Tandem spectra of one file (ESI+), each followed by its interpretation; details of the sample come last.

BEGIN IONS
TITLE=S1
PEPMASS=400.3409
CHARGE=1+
400.3411 100 C23H46NO4+ precursor
85.0274 18 C4H5O2+
299.1577 3
341.2665 2 C20H37O4+ loss of C3H9N
199.0709 2
144.1004 2 C7H14NO2+
239.2393 1
389.2599 1
378.7523 1
337.2020 1
END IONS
[M+H]+ of CAR 16:0, C23H45NO4 (rule-based lipid annotation). Eluted at 8.8 min.

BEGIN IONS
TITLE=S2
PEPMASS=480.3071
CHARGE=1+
480.3073 100 C23H47NO7P+ precursor
339.2886 74 C21H39O3+
462.2952 21 C23H45NO6P+ loss of H2O
340.2902 12
463.3007 6
308.2942 6 C20H38NO+
419.2534 5 C21H40O6P+ loss of C2H7NO
216.0604 4 C5H15NO6P+
341.3004 2
265.2514 2
END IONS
Lipid: LPE 18:1 (C23H46NO7P, [M+H]+). Eluted at 8.6 min.

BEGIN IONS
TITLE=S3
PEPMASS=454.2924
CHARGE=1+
454.2922 100 C21H45NO7P+ precursor
313.2729 99 C19H37O3+
436.2818 27 C21H43NO6P+ loss of H2O
314.2757 18
282.2795 11 C18H36NO+
437.2858 6
216.0597 5 C5H15NO6P+
393.2394 4 C19H38O6P+ loss of C2H7NO
283.2799 3
198.0500 2
END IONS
Lipid: LPE 16:0 (C21H44NO7P, [M+H]+). Eluted at 8.4 min.

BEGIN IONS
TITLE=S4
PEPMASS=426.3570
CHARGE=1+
426.3579 100 C25H48NO4+ precursor
85.0268 13 C4H5O2+
367.2825 2 C22H39O4+ loss of C3H9N
86.0302 1
283.1922 1
181.1577 1 C12H21O+
157.0500 1
135.1158 1 C10H15+
96.0864 1
297.2068 1
END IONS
acylcarnitine; CAR 18:1; C25H47NO4; [M+H]+. Eluted at 9.0 min.

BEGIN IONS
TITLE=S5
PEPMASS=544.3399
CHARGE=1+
544.3387 100 C28H51NO7P+ precursor
184.0718 39 C5H15NO4P+
104.1056 13 C5H14NO+
498.4902 8
526.3268 4 C28H49NO6P+ loss of H2O
124.9968 3
507.4997 2
86.0948 2 C5H12N+
510.0025 2
542.3270 2
END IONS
Level 3: LPC 20:4 | C28H50NO7P | [M+H]+. Eluted at 8.2 min.

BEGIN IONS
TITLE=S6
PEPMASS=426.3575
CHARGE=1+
426.3570 100 C25H48NO4+ precursor
85.0272 10 C4H5O2+
367.2814 2 C22H39O4+ loss of C3H9N
144.1015 1 C7H14NO2+
86.0311 1
269.1683 1
85.0998 1 C6H13+
135.1176 1
368.2797 1 C21H38NO4+ loss of C4H10
385.2835 1
END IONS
[M+H]+ of CAR 18:1, C25H47NO4 (rule-based lipid annotation). Double-bond position and branching are not determined. Eluted at 9.0 min.

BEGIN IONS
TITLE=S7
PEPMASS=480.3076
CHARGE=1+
480.3074 100 C23H47NO7P+ precursor
339.2881 69 C21H39O3+
462.2974 26 C23H45NO6P+ loss of H2O
340.2927 13
308.2919 7 C20H38NO+
419.2516 5 C21H40O6P+ loss of C2H7NO
463.2975 3
341.2905 2
142.0260 2
216.0634 2
END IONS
Fragments are those of a lysophosphatidylethanolamine. Mass fits LPE 18:1, C23H46NO7P, as [M+H]+. Eluted at 8.6 min.

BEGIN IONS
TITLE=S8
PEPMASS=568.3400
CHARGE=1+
568.3383 100 C30H51NO7P+ precursor
184.0715 41 C5H15NO4P+
104.1050 22 C5H14NO+
566.3247 19
507.2487 10
550.3246 9 C30H49NO6P+ loss of H2O
124.9986 8 C2H6O4P+
385.2717 7
258.1173 5
508.2423 5
END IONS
[M+H]+ of LPC 22:6, C30H50NO7P (rule-based lipid annotation). The chain is known only by its carbons and double bonds. Eluted at 8.2 min.

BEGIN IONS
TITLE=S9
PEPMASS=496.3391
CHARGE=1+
496.3387 100 C24H51NO7P+ precursor
184.0712 34 C5H15NO4P+
104.1057 15 C5H14NO+
124.9987 2 C2H6O4P+
313.2714 2 C19H37O3+
478.3288 2 C24H49NO6P+ loss of H2O
86.0957 1
185.0744 1
258.1053 1
166.0608 1
END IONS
LPC 16:0, C24H50NO7P, [M+H]+; lysophosphatidylcholine by its class-specific fragments. Eluted at 8.5 min.

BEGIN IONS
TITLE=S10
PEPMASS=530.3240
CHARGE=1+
389.3049 100 C25H41O3+
530.3256 32 C27H49NO7P+ precursor
390.3044 23
411.0189 9
391.3149 7 C25H43O3+
117.0686 4 C9H9+
93.0703 3
121.1009 3
359.3116 3
216.0651 2
END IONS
[M+H]+ of LPE 22:4, C27H48NO7P (rule-based lipid annotation). Eluted at 8.6 min.

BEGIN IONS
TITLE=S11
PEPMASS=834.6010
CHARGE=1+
184.0715 100 C5H15NO4P+
834.5997 22 C48H85NO8P+ precursor
651.5400 16
652.5480 11
124.9977 10 C2H6O4P+
649.5324 5
832.5908 4
807.9902 4
396.0295 4
795.8942 4
END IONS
phosphatidylcholine; PC 40:6; C48H84NO8P; [M+H]+. Eluted at 8.9 min.

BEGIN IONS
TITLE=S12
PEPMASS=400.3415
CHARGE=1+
400.3405 100 C23H46NO4+ precursor
85.0274 17 C4H5O2+
341.2661 5 C20H37O4+ loss of C3H9N
144.0999 1 C7H14NO2+
389.2595 1
86.0316 1
239.2331 1 C16H31O+
299.1577 1
199.0724 1
END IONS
[M+H]+ of CAR 16:0, C23H45NO4 (rule-based lipid annotation). Eluted at 8.8 min.

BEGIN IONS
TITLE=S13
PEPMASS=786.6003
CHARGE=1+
184.0722 100 C5H15NO4P+
786.6005 28 C44H85NO8P+ precursor
784.5840 16
195.0011 6
617.5501 5 C40H73O4+
185.0741 4
649.5122 4
124.9969 3
599.5007 3
END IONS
Fragments are those of a phosphatidylcholine. Mass fits PC 36:2, C44H84NO8P, as [M+H]+. Eluted at 9.0 min.

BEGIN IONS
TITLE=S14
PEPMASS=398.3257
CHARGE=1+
398.3255 100 C23H44NO4+ precursor
85.0279 16 C4H5O2+
379.3100 8
144.1001 5 C7H14NO2+
211.0610 3
339.2489 2 C20H35O4+ loss of C3H9N
356.9798 2
340.1230 2
242.1352 2 C12H20NO4+
298.9515 2
END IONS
Level 3: CAR 16:1 | C23H43NO4 | [M+H]+. Eluted at 8.3 min.

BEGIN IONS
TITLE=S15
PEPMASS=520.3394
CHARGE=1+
184.0741 100 C12H10NO+
520.3356 86 C26H51NO7P+ precursor
184.0487 12
422.8587 12
185.0734 11
104.1068 10 C5H14NO+
475.5175 10
378.8640 9
420.0719 9
489.0456 9
END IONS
Fragments are those of a lysophosphatidylcholine. Mass fits LPC 18:2, C26H50NO7P, as [M+H]+. Eluted at 8.2 min.

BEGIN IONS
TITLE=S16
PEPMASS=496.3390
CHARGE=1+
184.0719 100 C5H15NO4P+
496.3388 87 C24H51NO7P+ precursor
185.0735 8
124.9980 6 C2H6O4P+
END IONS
Ion formula C24H51NO7P+; adduct and structure open. Class: Glycerophospholipids. Eluted at 8.3 min.

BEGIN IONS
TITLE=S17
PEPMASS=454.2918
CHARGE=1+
454.2909 100 C21H45NO7P+ precursor
313.2730 81 C19H37O3+
436.2805 35 C21H43NO6P+ loss of H2O
314.2769 17
393.2394 8 C19H38O6P+ loss of C2H7NO
282.2796 7 C18H36NO+
437.2857 5
216.0620 4 C5H15NO6P+
109.1019 2
435.2985 2
END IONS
Level 3: LPE 16:0 | C21H44NO7P | [M+H]+. Eluted at 8.4 min.

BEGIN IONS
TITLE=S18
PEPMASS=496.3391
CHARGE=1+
184.0717 100 C5H15NO4P+
496.3388 71 C24H51NO7P+ precursor
185.0736 5
124.9984 5 C2H6O4P+
86.0947 2
END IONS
Ion formula C24H51NO7P+; adduct and structure open. Class: Glycerophospholipids. Eluted at 8.3 min.

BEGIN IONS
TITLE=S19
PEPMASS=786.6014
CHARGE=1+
184.0718 100 C5H15NO4P+
786.5986 22 C44H85NO8P+ precursor
784.5838 14
185.0753 5
617.5479 3
194.9993 3
649.5179 3
201.0101 3
601.5181 2
313.2771 2
END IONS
Level 3: PC 36:2 | C44H84NO8P | [M+H]+. Eluted at 8.9 min.

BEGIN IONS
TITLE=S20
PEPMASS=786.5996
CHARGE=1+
184.0720 100 C5H15NO4P+
786.5985 27 C44H85NO8P+ precursor
784.5821 14
194.9995 5
185.0773 5
784.5155 4
649.5234 4
264.2632 3
91.9264 3
176.9922 3
END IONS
phosphatidylcholine; PC 36:2; C44H84NO8P; [M+H]+. Eluted at 8.8 min.

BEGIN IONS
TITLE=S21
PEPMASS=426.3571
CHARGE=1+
426.3571 100 C25H48NO4+ precursor
85.0278 13 C4H5O2+
367.2797 2 C22H39O4+ loss of C3H9N
144.1021 2 C7H14NO2+
265.2508 1 C18H33O+
121.1005 1 C9H13+
368.2909 1
406.2959 1
END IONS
Lipid: CAR 18:1 (C25H47NO4, [M+H]+). The chain is known only by its carbons and double bonds. Eluted at 9.0 min.

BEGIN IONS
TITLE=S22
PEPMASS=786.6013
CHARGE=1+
184.0708 100 C5H15NO4P+
786.6011 29 C44H85NO8P+ precursor
784.5848 20
185.0736 7
649.5113 5
195.0002 5
617.5464 4 C40H73O4+
641.3535 2
784.4913 2
713.2536 2
END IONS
Level 3: PC 36:2 | C44H84NO8P | [M+H]+. Eluted at 8.9 min.

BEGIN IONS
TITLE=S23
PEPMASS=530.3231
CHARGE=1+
389.3043 100 C25H41O3+
530.3213 25 C27H49NO7P+ precursor
390.3077 22
109.0998 3
391.3099 2
411.0161 2
136.0622 2
358.3056 2
END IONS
Fragments are those of a lysophosphatidylethanolamine. Mass fits LPE 22:4, C27H48NO7P, as [M+H]+. Eluted at 8.6 min.

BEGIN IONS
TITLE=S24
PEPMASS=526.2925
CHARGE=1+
526.2907 100 C27H45NO7P+ precursor
385.2741 35 C25H37O3+
524.2704 23
508.2789 14 C27H43NO6P+ loss of H2O
386.2731 11
480.9798 8
509.2966 7
355.1044 6
261.0705 6
481.2390 6
END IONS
lysophosphatidylethanolamine; LPE 22:6; C27H44NO7P; [M+H]+. Eluted at 8.2 min.

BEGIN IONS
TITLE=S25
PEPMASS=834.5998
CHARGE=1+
184.0724 100 C5H15NO4P+
834.5978 51
651.5345 31 C43H71O4+
652.5384 13
185.0758 8
649.5109 7
187.1349 6
808.0015 5
817.4810 5
544.1450 5
END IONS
Lipid: PC 40:6 (C48H84NO8P, [M+H]+). Eluted at 8.9 min.

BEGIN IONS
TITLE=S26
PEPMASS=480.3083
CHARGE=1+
480.3060 100 C23H47NO7P+ precursor
339.2883 69 C21H39O3+
462.2924 25 C23H45NO6P+ loss of H2O
340.2903 12
308.2928 9 C20H38NO+
419.2571 8
155.0096 8 C3H8O5P+
309.2903 5
137.1307 4 C10H17+
216.0614 4 C5H15NO6P+
END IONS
LPE 18:1, C23H46NO7P, [M+H]+; lysophosphatidylethanolamine by its class-specific fragments. Eluted at 8.6 min.

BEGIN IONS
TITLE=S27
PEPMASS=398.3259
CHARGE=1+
398.3233 100 C23H44NO4+ precursor
85.0265 26 C4H5O2+
339.2475 11 C20H35O4+ loss of C3H9N
144.0964 6
379.3161 6
149.1276 4
235.9331 3
389.2470 3
371.2735 3
153.1254 3 C10H17O+
END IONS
Ion formula C23H44NO4+; adduct and structure open. Class: Fatty Acyls. Eluted at 8.2 min.

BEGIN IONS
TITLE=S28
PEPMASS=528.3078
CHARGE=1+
387.2910 100
528.3030 15 C27H47NO7P+ precursor
388.2971 15
385.2661 13
91.0553 9
136.0593 8 C4H10NO4+
163.1442 6
465.7896 6
411.0140 6
177.1296 5
END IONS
Lipid: LPE 22:5 (C27H46NO7P, [M+H]+). Eluted at 8.3 min.

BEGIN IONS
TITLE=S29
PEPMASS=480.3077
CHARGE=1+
480.3071 100 C23H47NO7P+ precursor
339.2876 69 C21H39O3+
340.2905 19
462.2951 18 C23H45NO6P+ loss of H2O
308.2937 9 C20H38NO+
104.1042 8
419.2596 7
184.0723 6 C5H15NO4P+
463.3007 4
155.0062 3
END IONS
Ion formula C23H47NO7P+; adduct and structure open. Class: Glycerophospholipids. Eluted at 8.6 min.

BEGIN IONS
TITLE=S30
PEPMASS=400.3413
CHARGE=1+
400.3407 100 C23H46NO4+ precursor
85.0271 13 C4H5O2+
341.2673 5 C20H37O4+ loss of C3H9N
299.1603 2
199.0722 2
144.1007 1 C7H14NO2+
239.2364 1 C16H31O+
257.2473 1 C16H33O2+
342.2694 1
86.0315 1
END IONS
Level 3: CAR 16:0 | C23H45NO4 | [M+H]+. Eluted at 8.8 min.

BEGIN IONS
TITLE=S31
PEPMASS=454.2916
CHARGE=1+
454.2871 100 C21H45NO7P+ precursor
313.2744 95 C19H37O3+
436.2873 61
252.0070 20
308.0992 20
101.0922 19
365.2362 16
184.0643 15
282.2718 15
431.9720 15
END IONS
Fragments are those of a lysophosphatidylethanolamine. Mass fits LPE 16:0, C21H44NO7P, as [M+H]+. Eluted at 8.4 min.

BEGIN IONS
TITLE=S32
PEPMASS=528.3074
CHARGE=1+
387.2878 100 C25H39O3+
388.2964 29 C21H43NO3P+
528.3107 24 C27H47NO7P+ precursor
526.2983 11
136.0605 9 C4H10NO4+
95.0833 9
166.9449 5
216.0622 5
389.2889 5
349.9904 4
END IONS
Lipid: LPE 22:5 (C27H46NO7P, [M+H]+). Double-bond position and branching are not determined. Eluted at 8.2 min.

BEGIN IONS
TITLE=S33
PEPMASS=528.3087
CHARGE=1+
528.3058 100 C27H47NO7P+ precursor
387.2889 29 C25H39O3+
510.2973 17 C27H45NO6P+ loss of H2O
511.3194 7
476.7941 4
121.1000 4 C9H13+
216.0640 4 C12H10NO3+
526.2902 4
390.3083 4
136.0585 3 C4H10NO4+
END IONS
LPE 22:5, C27H46NO7P, [M+H]+; lysophosphatidylethanolamine by its class-specific fragments. Eluted at 8.4 min.

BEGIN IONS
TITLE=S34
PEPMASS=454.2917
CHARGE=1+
313.2736 100 C19H37O3+
314.2791 11
454.2959 10
282.2789 8 C18H36NO+
257.2447 5 C16H33O2+
85.0278 3
239.2327 3
410.7761 3
396.8724 3
202.8569 3
END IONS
[M+H]+ of LPE 16:0, C21H44NO7P (rule-based lipid annotation). Eluted at 8.3 min.

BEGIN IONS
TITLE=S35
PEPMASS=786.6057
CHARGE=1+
184.0727 100 C5H15NO4P+
786.6030 19 C44H85NO8P+ precursor
784.5891 11
185.0751 7
124.9992 6 C2H6O4P+
195.0054 5
784.5204 3
649.5114 3
782.5705 2
650.5195 2
END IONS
Ion formula C44H85NO8P+; adduct and structure open. Eluted at 9.0 min.

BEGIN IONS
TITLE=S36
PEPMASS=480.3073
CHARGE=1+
339.2862 100 C21H39O3+
480.3069 18 C23H47NO7P+ precursor
340.2928 15
111.1144 5
470.6808 5
121.1001 4 C9H13+
215.0970 4
321.9025 3
163.1506 3
416.9498 3
END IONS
[M+H]+ of LPE 18:1, C23H46NO7P (rule-based lipid annotation). Eluted at 8.5 min.

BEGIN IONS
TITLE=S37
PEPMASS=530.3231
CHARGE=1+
530.3229 100 C27H49NO7P+ precursor
389.3051 36 C25H41O3+
512.3091 16 C27H47NO6P+ loss of H2O
390.3038 6
513.3146 4
358.3078 4 C24H40NO+
216.0596 3
315.2708 3
119.0859 2 C9H11+
411.0250 2
END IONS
lysophosphatidylethanolamine; LPE 22:4; C27H48NO7P; [M+H]+. Eluted at 8.7 min.

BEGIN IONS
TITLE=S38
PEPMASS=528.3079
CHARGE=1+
528.3128 100
387.2898 33 C25H39O3+
510.2907 19 C27H45NO6P+ loss of H2O
388.3052 10
356.2713 8
216.0658 8 C12H10NO3+
175.1490 7
173.1241 6
356.2957 6
201.9906 6
END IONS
Level 3: LPE 22:5 | C27H46NO7P | [M+H]+. Eluted at 8.4 min.

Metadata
Organism: Mus musculus
MS platform: Bruker impact HD (Q-TOF)
Time: embryonic day 15.5
Title: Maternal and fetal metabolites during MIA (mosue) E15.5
